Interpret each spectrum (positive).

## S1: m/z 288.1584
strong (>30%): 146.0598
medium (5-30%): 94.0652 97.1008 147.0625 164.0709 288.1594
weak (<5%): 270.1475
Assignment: Likely formula C17H21NO3 ([M+H]+, ion C17H22NO3+). It comes off at 10.6 min.
Annotated peaks: 288.1594 = C17H22NO3+ (precursor) | 270.1475 = C17H20NO2+ (H2O lost) | 164.0709 = C9H10NO2+ | 146.0598 = C9H8NO+ | 97.1008 = C7H13+ | 94.0652 = C6H8N+

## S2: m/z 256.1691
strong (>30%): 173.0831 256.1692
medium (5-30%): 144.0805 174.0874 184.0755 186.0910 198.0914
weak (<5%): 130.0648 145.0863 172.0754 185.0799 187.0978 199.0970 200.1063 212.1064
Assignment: Ion formula C17H22NO+; adduct and structure open. Class: Quinolines and derivatives. It comes off at 10.6 min.
Annotated peaks: 256.1692 = C17H22NO+ (precursor) | 212.1064 = C14H14NO+ (C3H8 lost) | 200.1063 = C13H14NO+ (C4H8 lost) | 198.0914 = C13H12NO+ (C4H10 lost) | 186.0910 = C12H12NO+ (C5H10 lost) | 184.0755 = C12H10NO+ (C5H12 lost) | 173.0831 = C11H11NO+• | 172.0754 = C11H10NO+ (C6H12 lost) | 144.0805 = C10H10N+

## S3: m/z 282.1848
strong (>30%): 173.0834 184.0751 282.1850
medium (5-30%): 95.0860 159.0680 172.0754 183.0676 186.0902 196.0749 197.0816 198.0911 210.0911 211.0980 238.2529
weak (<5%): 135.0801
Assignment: Formula C19H23NO ([M+H]+), rings plus double bonds: 9. No structure assigned. It comes off at 10.8 min.
Annotated peaks: 282.1850 = C19H24NO+ (precursor) | 211.0980 = C14H13NO+• | 210.0911 = C14H12NO+ (C5H12 lost) | 198.0911 = C13H12NO+ (C6H12 lost) | 196.0749 = C13H10NO+ (C6H14 lost) | 186.0902 = C12H12NO+ (C7H12 lost) | 184.0751 = C12H10NO+ (C7H14 lost) | 183.0676 = C12H9NO+• | 173.0834 = C11H11NO+• | 172.0754 = C11H10NO+ | 159.0680 = C10H9NO+• | 135.0801 = C9H11O+ | 95.0860 = C7H11+

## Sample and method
Species: Burkholderia
Mass spectrometer: impact
Preparation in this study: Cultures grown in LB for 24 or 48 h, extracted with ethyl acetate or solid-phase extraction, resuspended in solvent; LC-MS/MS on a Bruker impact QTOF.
Sample: extract: ethyl acetate; medium: LB; time: 48 h
Data set: Burkholderia trimethoprim LB
Tags: Burkholderia, Trimethoprim
